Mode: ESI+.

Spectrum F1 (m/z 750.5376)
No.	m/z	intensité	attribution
1	91.054	14	C7H7+
2	93.070	15	C7H9+
3	95.085	16	C7H11+
4	105.070	13	C8H9+
5	107.085	12	C8H11+
6	109.101	8	C8H13+
7	117.069	9	C9H9+
8	119.085	20	C9H11+
9	121.101	13	C9H13+
10	129.054	11	C6H9O3+
11	131.085	10	C10H11+
12	133.101	15	C10H13+
13	135.116	8	C10H15+
14	145.101	8	C11H13+
15	147.116	7	C11H15+
16	157.100	7	C12H13+
17	159.116	5	C12H15+
18	161.132	7	C12H17+
19	171.116	5	C13H15+
20	184.072	51	C5H15NO4P+
21	203.178	16	C15H23+
22	266.283	14	C18H36N+
23	269.225	6	C20H29+
24	292.299	19	C20H38N+
25	361.272	78	C23H37O3+
26	364.259	20	C18H39NO4P+
27	387.288	100	C25H39O3+
28	390.275	36	C20H41NO4P+
ID: Composition C43H77NO7P+; not identified further. Class: Glycerophospholipids. RT 53.3 min.

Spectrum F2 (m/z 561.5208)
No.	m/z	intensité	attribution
1	93.070	20	C7H9+
2	95.085	53	C7H11+
3	97.064	29	C6H9O+
4	97.101	21	C7H13+
5	100.112	3
6	107.085	20	C8H11+
7	109.101	35	C8H13+
8	111.080	6	C7H11O+
9	111.116	8	C8H15+
10	121.101	35	C9H13+
11	123.117	17	C9H15+
12	133.101	3
13	135.116	30	C10H15+
14	137.132	6	C10H17+
15	149.132	13	C11H17+
16	151.147	6	C11H19+
17	163.147	5	C12H19+
18	165.163	3
19	247.240	4
20	265.253	5	C18H33O+
21	279.267	100	C19H35O+
22	305.285	4
23	333.298	3
24	392.118	3
25	421.838	3
26	503.147	3
27	543.515	13	C37H67O2+ (loss of H2O)
28	561.523	36	C37H69O3+ precursor
ID: Likely formula C37H68O3 ([M+H]+, ion C37H69O3+). RT 55.8 min.

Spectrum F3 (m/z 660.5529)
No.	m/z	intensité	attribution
1	95.085	14	C7H11+
2	105.070	8	C8H9+
3	107.085	6	C8H11+
4	109.101	10	C8H13+
5	119.085	10	C9H11+
6	121.101	14	C9H13+
7	123.117	5	C9H15+
8	131.085	7	C10H11+
9	133.101	11	C10H13+
10	135.117	8	C10H15+
11	137.819	5
12	145.101	5	C11H13+
13	149.132	6	C11H17+
14	157.100	7	C12H13+
15	161.131	8	C12H17+
16	171.115	7
17	173.132	5	C13H17+
18	175.147	7	C13H19+
19	187.148	5	C14H19+
20	203.179	18	C15H23+
21	215.179	5	C16H23+
22	265.252	5	C18H33O+
23	269.225	16	C20H29+
24	287.236	17	C20H31O+
25	313.272	21	C19H37O3+
26	339.288	100	C21H39O3+
27	361.272	15	C23H37O3+
28	387.286	8
ID: Tentative composition C41H74NO5+. RT 56.6 min.

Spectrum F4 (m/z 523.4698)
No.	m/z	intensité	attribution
1	95.085	48	C7H11+
2	97.101	15	C7H13+
3	99.080	1
4	99.116	1
5	109.101	37	C8H13+
6	111.116	11	C8H15+
7	123.116	21	C9H15+
8	125.132	2	C9H17+
9	137.132	12	C10H17+
10	151.147	4	C11H19+
11	165.163	1
12	179.179	1
13	193.194	3	C14H25+
14	211.205	21	C14H27O+
15	221.225	3	C16H29+
16	239.236	13	C16H31O+
17	267.211	1
18	523.470	100	C33H63O4+ precursor
ID: Composition C33H63O4+; not identified further. Class: Glycerolipids. RT 55.6 min.

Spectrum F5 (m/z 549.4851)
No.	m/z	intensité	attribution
1	93.070	6	C7H9+
2	95.085	49	C7H11+
3	97.101	21	C7H13+
4	99.080	2
5	107.085	6	C8H11+
6	109.101	32	C8H13+
7	111.080	2	C7H11O+
8	111.117	9	C8H15+
9	121.101	22	C9H13+
10	123.117	20	C9H15+
11	125.132	2	C9H17+
12	135.116	23	C10H15+
13	137.132	13	C10H17+
14	139.111	3	C9H15O+
15	149.132	11	C11H17+
16	151.148	5	C11H19+
17	153.127	2	C10H17O+
18	163.147	3	C12H19+
19	165.164	2
20	211.205	4	C14H27O+
21	219.210	8	C16H27+
22	221.225	2	C16H29+
23	237.220	16	C16H29O+
24	239.236	11	C16H31O+
25	247.241	2
26	265.251	4	C18H33O+
27	313.273	2
28	549.486	100	C35H65O4+ precursor
ID: Likely formula C35H66O5 ([M+H-H2O]+, ion C35H65O4+). Class: Glycerolipids. RT 56.1 min.

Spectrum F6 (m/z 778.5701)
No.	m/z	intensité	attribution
1	91.054	8	C7H7+
2	93.070	8	C7H9+
3	95.085	8	C7H11+
4	105.070	6	C8H9+
5	107.085	6	C8H11+
6	109.101	4	C8H13+
7	117.069	3
8	119.085	8	C9H11+
9	121.101	8	C9H13+
10	131.085	5	C10H11+
11	133.101	6	C10H13+
12	135.116	5	C10H15+
13	145.101	4
14	147.116	4
15	159.116	3
16	161.132	3
17	173.132	2
18	184.072	7	C5H15NO4P+
19	237.078	2
20	292.299	2
21	294.314	17	C20H40N+
22	361.272	3
23	386.276	3
24	387.288	100	C25H39O3+
25	389.304	21	C25H41O3+
26	390.276	4
27	392.291	24	C20H43NO4P+
28	415.320	2
ID: Composition C45H81NO7P+; not identified further. Class: Glycerophospholipids. RT 57.3 min.

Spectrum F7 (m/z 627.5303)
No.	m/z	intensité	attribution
1	91.054	24	C7H7+
2	93.070	14	C7H9+
3	95.085	40	C7H11+
4	97.101	14	C7H13+
5	105.070	20	C8H9+
6	107.085	10	C8H11+
7	109.101	23	C8H13+
8	111.116	7	C8H15+
9	117.069	10	C9H9+
10	119.085	29	C9H11+
11	121.101	12	C9H13+
12	123.116	13	C9H15+
13	131.085	10	C10H11+
14	133.101	22	C10H13+
15	135.116	6	C10H15+
16	137.132	5	C10H17+
17	145.101	6	C11H13+
18	147.116	9	C11H15+
19	157.100	5	C12H13+
20	161.132	5	C12H17+
21	171.116	6	C13H15+
22	175.147	5	C13H19+
23	203.178	21	C15H23+
24	267.267	6	C18H35O+
25	269.225	4	C20H29+
26	341.304	100	C21H41O3+
27	395.314	10	C24H43O4+
28	627.531	32	C41H71O4+ precursor
ID: Likely formula C41H72O5 ([M+H-H2O]+, ion C41H71O4+). Class: Glycerolipids. RT 54.4 min.

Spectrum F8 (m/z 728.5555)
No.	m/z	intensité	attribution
1	93.069	2
2	95.085	10	C7H11+
3	97.101	5	C7H13+
4	107.085	3
5	109.101	6	C8H13+
6	111.116	2
7	121.101	5	C9H13+
8	123.116	4	C9H15+
9	133.101	2
10	135.116	5	C10H15+
11	137.132	2
12	146.981	2
13	149.132	3
14	163.148	2
15	184.072	2
16	263.236	3
17	265.251	3
18	266.283	5	C18H36N+
19	291.267	2
20	292.298	9	C20H38N+
21	294.314	9	C20H40N+
22	337.272	79	C21H37O3+
23	339.288	100	C21H39O3+
24	364.260	9	C18H39NO4P+
25	365.303	51	C23H41O3+
26	390.275	17	C20H41NO4P+
27	392.290	13	C20H43NO4P+
28	710.547	2
ID: Likely formula C41H78NO7P ([M+H]+, ion C41H79NO7P+). Class: Glycerophospholipids. RT 57.0 min.

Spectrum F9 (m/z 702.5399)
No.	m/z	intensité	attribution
1	95.085	4
2	97.101	2
3	109.101	2
4	111.116	1
5	121.101	4
6	123.116	2
7	135.116	4	C10H15+
8	149.132	1
9	184.073	4
10	247.241	2
11	265.252	3
12	266.283	11	C18H36N+
13	292.298	1
14	311.258	1
15	313.273	16	C19H37O3+
16	339.288	100	C21H39O3+
17	364.260	16	C18H39NO4P+
18	390.275	2
19	407.314	1
ID: Likely formula C39H76NO7P ([M+H]+, ion C39H77NO7P+). Class: Glycerophospholipids. RT 57.6 min.

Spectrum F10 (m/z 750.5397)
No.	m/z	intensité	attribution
1	91.054	13	C7H7+
2	93.070	13	C7H9+
3	95.085	11	C7H11+
4	105.070	10	C8H9+
5	107.085	10	C8H11+
6	109.101	6	C8H13+
7	117.069	7	C9H9+
8	119.085	14	C9H11+
9	121.101	10	C9H13+
10	129.054	6	C6H9O3+
11	131.085	9	C10H11+
12	133.101	11	C10H13+
13	135.116	5	C10H15+
14	145.100	7	C11H13+
15	147.116	6	C11H15+
16	157.101	4
17	159.116	4
18	171.116	4
19	175.147	4
20	184.072	67	C5H15NO4P+
21	185.076	5
22	203.178	7	C15H23+
23	266.283	21	C18H36N+
24	292.298	8	C20H38N+
25	361.272	23	C23H37O3+
26	364.259	24	C18H39NO4P+
27	387.288	100	C25H39O3+
28	390.275	13	C20H41NO4P+
ID: Composition C43H77NO7P+; not identified further. Class: Glycerophospholipids. RT 54.4 min.

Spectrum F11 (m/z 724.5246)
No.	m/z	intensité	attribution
1	91.054	4	C7H7+
2	93.070	3
3	95.085	4	C7H11+
4	105.070	4
5	107.085	4
6	109.101	2
7	117.069	4
8	119.085	9	C9H11+
9	121.101	4	C9H13+
10	129.054	6	C6H9O3+
11	131.085	4	C10H11+
12	133.101	5	C10H13+
13	135.116	2
14	145.101	3
15	146.981	9
16	147.116	3
17	157.100	3
18	171.116	3
19	175.147	3
20	185.132	2
21	203.179	13	C15H23+
22	266.283	12	C18H36N+
23	269.225	7	C20H29+
24	361.272	100	C23H37O3+
25	364.260	34	C18H39NO4P+
26	578.521	3
27	600.503	7
28	706.510	2
ID: Composition C41H75NO7P+; not identified further. Class: Glycerophospholipids. RT 54.6 min.

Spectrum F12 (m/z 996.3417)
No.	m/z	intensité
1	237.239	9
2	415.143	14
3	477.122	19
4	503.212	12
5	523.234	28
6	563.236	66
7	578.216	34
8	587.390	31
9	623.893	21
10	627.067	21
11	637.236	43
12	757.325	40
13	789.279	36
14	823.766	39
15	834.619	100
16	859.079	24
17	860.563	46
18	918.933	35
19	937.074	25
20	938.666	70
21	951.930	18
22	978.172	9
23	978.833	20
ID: Unknown. RT 56.5 min.

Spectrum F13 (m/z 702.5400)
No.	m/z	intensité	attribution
1	95.085	2
2	109.101	1
3	135.116	1
4	184.072	2
5	237.078	1
6	247.241	1
7	265.251	2
8	266.283	5	C18H36N+
9	292.299	2
10	313.273	33	C19H37O3+
11	339.288	100	C21H39O3+
12	364.260	17	C18H39NO4P+
13	390.275	5	C20H41NO4P+
14	438.296	1
15	684.531	2
ID: Composition C39H77NO7P+; not identified further. Class: Glycerophospholipids. RT 55.5 min.

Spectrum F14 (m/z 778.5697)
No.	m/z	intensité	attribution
1	91.054	14	C7H7+
2	93.070	16	C7H9+
3	95.085	18	C7H11+
4	105.070	12	C8H9+
5	107.085	12	C8H11+
6	109.101	8	C8H13+
7	117.069	6	C9H9+
8	119.085	14	C9H11+
9	121.101	14	C9H13+
10	131.085	11	C10H11+
11	133.101	12	C10H13+
12	135.116	9	C10H15+
13	145.101	7	C11H13+
14	147.116	9	C11H15+
15	159.116	4	C12H15+
16	161.132	5	C12H17+
17	173.132	4	C13H17+
18	184.072	5	C5H15NO4P+
19	292.298	8	C20H38N+
20	294.314	22	C20H40N+
21	361.272	9	C23H37O3+
22	386.276	6
23	387.288	100	C25H39O3+
24	389.304	50	C25H41O3+
25	390.275	10	C20H41NO4P+
26	392.291	25	C20H43NO4P+
27	415.318	6	C27H43O3+
28	418.307	5
ID: Composition C45H81NO7P+; not identified further. Class: Glycerophospholipids. RT 56.3 min.

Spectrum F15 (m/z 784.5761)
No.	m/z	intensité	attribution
1	95.085	3
2	97.101	2
3	109.101	2
4	123.117	1
5	146.981	100	C2H5NaO4P+
6	184.072	16
7	239.237	1
8	267.266	2
9	309.278	3
10	441.235	5	C21H39NaO6P+
11	469.267	2
12	579.532	42
13	601.513	40
14	725.502	8	C39H75NaO8P+ (loss of C3H9N)
15	784.577	2	C42H84NNaO8P+ precursor
ID: Tentative composition C42H84NNaO8P+. Class: Glycerophospholipids. RT 58.1 min.

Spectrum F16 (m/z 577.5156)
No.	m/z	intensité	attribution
1	91.054	2
2	93.070	20	C7H9+
3	95.085	100	C7H11+
4	97.065	2
5	97.101	35	C7H13+
6	99.080	1
7	107.085	16	C8H11+
8	109.101	60	C8H13+
9	111.080	3
10	111.116	12	C8H15+
11	121.101	38	C9H13+
12	123.116	22	C9H15+
13	125.132	2
14	127.111	1
15	135.116	31	C10H15+
16	137.132	8	C10H17+
17	139.111	1
18	149.132	14	C11H17+
19	151.148	4	C11H19+
20	153.127	4
21	163.148	4	C12H19+
22	165.163	4	C12H21+
23	167.142	1
24	177.163	2
25	239.235	2
26	247.240	5	C18H31+
27	265.252	6	C18H33O+
28	577.516	5	C37H69O4+ precursor
ID: Composition C37H69O4+; not identified further. Class: Glycerolipids. RT 53.8 min.

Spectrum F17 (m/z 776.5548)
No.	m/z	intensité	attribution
1	91.054	2
2	93.070	2
3	95.085	2
4	105.069	2
5	107.085	2
6	119.085	2
7	120.966	5
8	121.101	1
9	124.999	1
10	131.085	2
11	133.101	2
12	145.997	1
13	146.981	1
14	147.116	1
15	164.007	11
16	184.072	100	C5H15NO4P+
17	185.076	16
18	186.077	5
19	294.314	6	C20H40N+
20	385.272	50	C25H37O3+
21	392.291	11	C20H43NO4P+
22	613.551	4	C41H73O3+ (loss of C4H6NO4P)
23	634.520	2
24	635.530	8
25	652.531	2
26	732.498	5
27	733.508	17
28	776.545	5
ID: Composition C45H79NO7P+; not identified further. Class: Glycerophospholipids. RT 57.1 min.

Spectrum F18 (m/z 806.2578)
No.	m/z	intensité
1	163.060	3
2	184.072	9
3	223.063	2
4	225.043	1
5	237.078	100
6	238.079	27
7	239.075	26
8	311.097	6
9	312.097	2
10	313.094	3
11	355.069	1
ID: Unassigned. RT 56.7 min.

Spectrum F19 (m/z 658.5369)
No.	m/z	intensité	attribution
1	91.054	15	C7H7+
2	93.069	12	C7H9+
3	95.085	20	C7H11+
4	97.101	7	C7H13+
5	105.069	7	C8H9+
6	107.085	6	C8H11+
7	109.101	19	C8H13+
8	117.069	8	C9H9+
9	119.086	8	C9H11+
10	121.101	10	C9H13+
11	123.116	10	C9H15+
12	129.069	7	C10H9+
13	131.085	13	C10H11+
14	133.100	10	C10H13+
15	143.085	6	C11H11+
16	145.101	13	C11H13+
17	147.116	6	C11H15+
18	159.116	8	C12H15+
19	169.100	6	C13H13+
20	171.116	8	C13H15+
21	185.131	6	C14H17+
22	227.179	6	C17H23+
23	257.245	6	C16H33O2+
24	266.283	67	C18H36N+
25	293.224	7	C22H29+
26	311.236	7	C22H31O+
27	313.272	100	C19H37O3+
28	385.271	8	C25H37O3+
ID: Composition C41H72NO5+; not identified further. Class: Glycerolipids. RT 55.5 min.

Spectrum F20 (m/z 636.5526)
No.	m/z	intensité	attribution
1	93.070	3
2	95.085	15	C7H11+
3	97.101	7	C7H13+
4	107.085	3
5	109.101	11	C8H13+
6	111.117	3
7	121.101	8	C9H13+
8	123.116	6	C9H15+
9	133.101	3
10	135.116	8	C10H15+
11	137.132	3
12	147.117	2
13	149.132	6	C11H17+
14	151.147	3
15	161.132	2
16	163.147	3
17	165.163	2
18	175.148	3
19	245.225	4	C18H29+
20	247.241	4
21	263.236	9	C18H31O+
22	265.252	7	C18H33O+
23	283.261	3
24	309.279	2
25	337.272	91	C21H37O3+
26	339.288	100	C21H39O3+
27	527.480	2
28	601.516	34	C39H69O4+ (loss of H2O + NH3)
ID: Level 3: DG 18:1_18:2 | C39H70O5 | [M+NH4]+. RT 56.9 min.

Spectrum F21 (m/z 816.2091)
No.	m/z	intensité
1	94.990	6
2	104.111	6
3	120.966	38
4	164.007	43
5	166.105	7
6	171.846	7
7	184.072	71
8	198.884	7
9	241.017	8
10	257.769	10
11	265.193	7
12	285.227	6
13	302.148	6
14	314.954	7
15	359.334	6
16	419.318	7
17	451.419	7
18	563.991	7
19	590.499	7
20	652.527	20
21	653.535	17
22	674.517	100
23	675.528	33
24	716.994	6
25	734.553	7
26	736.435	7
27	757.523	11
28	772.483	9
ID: Not annotated. RT 54.0 min.

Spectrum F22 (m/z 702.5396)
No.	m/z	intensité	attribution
1	95.085	4
2	97.101	2
3	109.101	3
4	111.117	1
5	121.101	2
6	123.116	1
7	135.116	2
8	149.132	2
9	184.073	2
10	247.241	2
11	265.252	3
12	266.283	10	C18H36N+
13	284.293	1
14	292.299	1
15	311.256	1
16	313.273	14	C19H37O3+
17	339.288	100	C21H39O3+
18	364.260	15	C18H39NO4P+
19	390.275	2
ID: Likely formula C39H76NO7P ([M+H]+, ion C39H77NO7P+). Class: Glycerophospholipids. RT 56.5 min.

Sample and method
Organism: Mus musculus
Instrument: LTQ Orbitrap Velos Pro
Preparation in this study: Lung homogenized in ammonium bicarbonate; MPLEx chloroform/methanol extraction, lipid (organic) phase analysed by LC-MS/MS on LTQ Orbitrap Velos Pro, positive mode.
Material: lung
Time: 2 days
Method: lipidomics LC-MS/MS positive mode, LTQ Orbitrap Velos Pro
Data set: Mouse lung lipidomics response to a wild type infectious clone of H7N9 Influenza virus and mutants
